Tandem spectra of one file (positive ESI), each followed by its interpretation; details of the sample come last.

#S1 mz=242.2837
**weak** 207.1385 / 113.0585 / 55.0327 / 150.1336
**medium** 71.0855 [C5H11+ (loss of C11H25N)] / 85.1006 [C6H13+ (loss of C10H23N)] / 43.0544 [C3H7+ (loss of C13H29N)] / 120.0865 / 58.0651 [C3H8N+ (loss of C13H28)] / 55.0184 / 183.1391 / 135.0539 / 201.0762
**strong** 57.0698 [C4H9+ (loss of C12H27N)]
**very strong** 242.2838 [C16H36N+ precursor]
What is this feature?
Ion formula C16H36N+; adduct and structure open. Class: Organonitrogen compounds. Confidence 1.00. Observed at 2.1 min.

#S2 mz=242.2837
**medium** 56.9634 / 93.0686
**strong** 55.0533 [C4H7+ (loss of C12H29N)] / 97.9656 / 134.9933 / 79.0535
**very strong** 57.0699 [C4H9+ (loss of C12H27N)] / 43.0535 [C3H7+ (loss of C13H29N)]
Which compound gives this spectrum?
Ion formula C16H36N+; adduct and structure open. Class: Organonitrogen compounds. Confidence 1.00. Observed at 2.1 min.

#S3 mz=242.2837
**medium** 242.2832 [C16H36N+ precursor] / 59.0492 / 154.0243 / 223.2622
**very strong** 43.0538 [C3H7+ (loss of C13H29N)] / 57.0689 [C4H9+ (loss of C12H27N)] / 71.0853 [C5H11+ (loss of C11H25N)]
Identity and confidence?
Ion formula C16H36N+; adduct and structure open. Class: Organonitrogen compounds. Confidence 1.00. Observed at 2.1 min.

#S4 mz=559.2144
**medium** 311.1248 / 189.0894 / 377.1605 [C20H25O7+ (loss of C7H11NaO4)] / 333.1326 [C18H21O6+] / 211.0728 [C12H12NaO2+] / 161.0956 [C11H13O+] / 271.0954 [C16H15O4+] / 355.1503 / 293.1141 [C17H18NaO3+] / 123.0420 [C5H8NaO2+] / 55.0542 [C4H7+] / 255.0992 / 213.0892 / 43.0171 [C2H3O+]
**strong** 299.0889 / 83.0485 [C5H7O+] / 399.1403 / 277.1056 / 237.0869 [C14H14NaO2+] / 259.0964 [C15H15O4+]
**very strong** 559.2139 [C27H36NaO11+ precursor] / 499.1941
Which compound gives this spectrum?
C27H36NaO11+; most likely C27H36O11 as [M+Na]+. No structure assigned. Class: Carboxylic acids and derivatives. Confidence 0.98. Observed at 2.4 min.

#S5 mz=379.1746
**medium** 249.1087 / 169.1001 [C13H13+] / 203.1052 [C13H15O2+ (loss of C7H12O5)]
**strong** 241.0824 / 85.0658 / 189.0913 [C12H13O2+ (loss of C8H14O5)] / 335.1483 [C18H23O6+ (loss of C2H4O)] / 215.1062 [C14H15O2+ (loss of C6H12O5)] / 161.0995 / 205.0823 / 171.0781 / 213.0901 [C14H13O2+ (loss of C6H14O5)] / 295.1181 [C15H19O6+ (loss of C5H8O)] / 233.0799 [C13H13O4+ (loss of C7H14O3)] / 43.0167 [C2H3O+] / 147.0781 / 185.0571 / 185.0948 [C13H13O+ (loss of C7H14O6)]
**very strong** 277.1064 [C15H17O5+ (loss of C5H10O2)] / 231.1003 [C14H15O3+ (loss of C6H12O4)] / 379.1747 [C20H27O7+ precursor] / 259.0963 [C15H15O4+ (loss of C5H12O3)]
Identity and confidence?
C20H27O7+; most likely C20H26O7 as [M+H]+. No structure assigned. Confidence 0.96. Observed at 2.5 min.

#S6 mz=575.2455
**weak** 107.0499 [C7H7O+] / 416.1797 / 247.1627
**medium** 393.1927 / 99.0807 [C6H11O+] / 277.1042 / 359.1090 / 309.1501 / 295.1122 / 111.0034 / 117.0915 [C6H13O2+] / 241.0814 [C13H14NaO3+] / 518.5110
**strong** 189.0894 / 211.0730 [C12H12NaO2+] / 515.2248 [C26H36NaO9+ (loss of C2H4O2)] / 255.0978 [C14H16NaO3+]
**very strong** 415.1719 / 575.2463 [C28H40NaO11+ precursor] / 299.0892 / 475.1935
Annotation?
C28H40NaO11+; most likely C28H40O11 as [M+Na]+. No structure assigned. Class: Carboxylic acids and derivatives. Confidence 0.96. Observed at 2.6 min.
Candidates for C28H40O11 [M+Na]+, with the chance of each: CC=C(C)C(=O)OC1C(C)=C2C(C1OC(=O)CCCCC)C(C)(OC(C)=O)CC(O)C1(O)C2OC(=O)C1(C)O (0.46); other (0.54)

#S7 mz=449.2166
**strong** 145.0988 / 191.1057 [C12H15O2+] / 173.0980 / 81.0693 [C6H9+] / 163.1104 [C11H15O+] / 159.1153 [C12H15+] / 83.0858 [C6H11+] / 182.0710 [C13H10O+•] / 129.0689 [C10H9+] / 191.0705 [C11H11O3+] / 187.1096 / 255.0855 [C12H15O6+ (loss of C12H18O2)] / 128.0612 [C10H8+•] / 95.0506 / 215.1074 [C14H15O2+] / 243.0199 / 91.0535 [C7H7+] / 145.0640 [C10H9O+] / 200.8763
**very strong** 55.0536 [C4H7+] / 171.0800 [C12H11O+] / 43.0167 [C2H3O+]
What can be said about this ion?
Ion formula C24H33O8+; adduct and structure open. Confidence 0.91. Observed at 2.6 min.

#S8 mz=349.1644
**weak** 43.0162
**medium** 173.0955 [C12H13O+ (loss of C7H12O5)] / 172.0874 [C12H12O+•] / 145.1011 [C11H13+] / 155.0845 [C12H11+ (loss of C7H14O6)] / 219.0999 [C13H15O3+ (loss of C6H10O3)] / 235.0957 [C13H15O4+ (loss of C6H10O2)]
**strong** 243.1015 [C15H15O3+ (loss of C4H10O3)] / 171.0800 [C12H11O+ (loss of C7H14O5)]
**very strong** 201.0904 [C13H13O2+ (loss of C6H12O4)]
Identity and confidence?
Best ion formula, uncertain: C19H25O6+. Confidence 0.64. Observed at 2.6 min.

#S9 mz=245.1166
**medium** 143.0852 [C11H11+ (loss of C4H6O3)] / 85.0268 / 91.0531 [C7H7+ (loss of C8H10O3)] / 131.0847 [C10H11+ (loss of C5H6O3)] / 105.0697 [C8H9+ (loss of C7H8O3)] / 129.0684 [C10H9+ (loss of C5H8O3)] / 107.0840 / 155.0818 / 119.0846 [C9H11+ (loss of C6H6O3)] / 212.0815 / 159.0811 [C11H11O+ (loss of C4H6O2)] / 43.0531 [C3H7+]
**strong** 133.1002 [C10H13+ (loss of C5H4O3)] / 145.1021 / 181.1004 [C14H13+ (loss of CH2O2 + H2O)] / 43.0172 [C2H3O+] / 141.0700 [C11H9+ (loss of C4H8O3)] / 171.1159 [C13H15+ (loss of C2H2O3)] / 166.0766 [C13H10+•]
**very strong** 142.0775 [C11H10+•] / 156.0921 [C12H12+•] / 157.1006 [C12H13+ (loss of C3H4O3)]
Best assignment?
Ion formula C15H17O3+; adduct and structure open. Confidence 1.00. Observed at 2.7 min.

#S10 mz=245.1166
**weak** 199.1119 [C14H15O+ (loss of CH2O2)] / 83.0475
**medium** 142.0775 [C11H10+•] / 217.1215 [C14H17O2+ (loss of CO)] / 141.0687 [C11H9+ (loss of C4H8O3)] / 43.0170 [C2H3O+] / 105.0696 [C8H9+ (loss of C7H8O3)] / 175.1110 [C12H15O+ (loss of C3H2O2)] / 85.0282 [C4H5O2+ (loss of C11H12O)] / 155.0836 / 173.0964 [C12H13O+ (loss of C3H4O2)]
**strong** 245.1176 [C15H17O3+ precursor] / 156.0927 [C12H12+•] / 227.1059 [C15H15O2+ (loss of H2O)] / 171.1154 [C13H15+ (loss of C2H2O3)] / 181.1012 [C14H13+ (loss of CH2O2 + H2O)] / 133.1019 [C10H13+ (loss of C5H4O3)]
**very strong** 157.1002 [C12H13+ (loss of C3H4O3)]
What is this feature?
Ion formula C15H17O3+; adduct and structure open. Confidence 1.00. Observed at 2.7 min.

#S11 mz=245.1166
**weak** 147.1164 [C11H15+ (loss of C4H2O3)] / 116.0611 / 209.0936
**medium** 131.0855 [C10H11+ (loss of C5H6O3)] / 227.1058 [C15H15O2+ (loss of H2O)] / 171.1135 / 55.0534 [C4H7+ (loss of C11H10O3)] / 145.1005 [C11H13+ (loss of C4H4O3)] / 45.0339 [C2H5O+] / 155.0843 [C12H11+ (loss of C3H6O3)] / 43.0170 [C2H3O+] / 119.0847 [C9H11+ (loss of C6H6O3)] / 179.9290 / 93.0682
**strong** 181.1010 [C14H13+ (loss of CH2O2 + H2O)] / 157.1004 [C12H13+ (loss of C3H4O3)] / 105.0695 [C8H9+ (loss of C7H8O3)]
**very strong** 142.0771 [C11H10+•] / 156.0932 [C12H12+•] / 133.1004 [C10H13+ (loss of C5H4O3)]
Identity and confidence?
Ion formula C15H17O3+; adduct and structure open. Confidence 1.00. Observed at 2.7 min.

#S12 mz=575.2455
**weak** 397.1584 [C21H26NaO6+ (loss of C7H14O5)] / 147.0803 [C10H11O+] / 188.0805 / 161.0951 [C11H13O+] / 215.1063 [C14H15O2+]
**medium** 371.1802 [C20H28NaO5+] / 317.0985 [C15H18NaO6+] / 299.0898 / 211.0730 [C12H12NaO2+] / 277.1072 [C15H17O5+] / 271.0923 [C14H16NaO4+] / 233.0809 [C13H13O4+] / 399.1410 [C20H24NaO7+ (loss of C8H16O4)] / 237.0882 [C14H14NaO2+] / 393.1902 [C21H29O7+ (loss of C7H11NaO4)] / 255.0982 [C14H16NaO3+] / 309.1457
**strong** 415.1724 / 515.2245 [C26H36NaO9+ (loss of C2H4O2)] / 327.1552 [C18H24NaO4+] / 475.1934
**very strong** 575.2452 [C28H40NaO11+ precursor]
Identity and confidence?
C28H40NaO11+; most likely C28H40O11 as [M+Na]+. No structure assigned. Class: Carboxylic acids and derivatives. Confidence 0.96. Observed at 2.7 min.
Candidates for C28H40O11 [M+Na]+, with the chance of each: CC=C(C)C(=O)OC1C(C)=C2C(C1OC(=O)CCCCC)C(C)(OC(C)=O)CC(O)C1(O)C2OC(=O)C1(C)O (0.38); other (0.62)

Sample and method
Organism or sample type: Thapsia garganica
Preparation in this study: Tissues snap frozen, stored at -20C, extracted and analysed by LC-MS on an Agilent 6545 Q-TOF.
Data set: Thapsia Chemical Defense
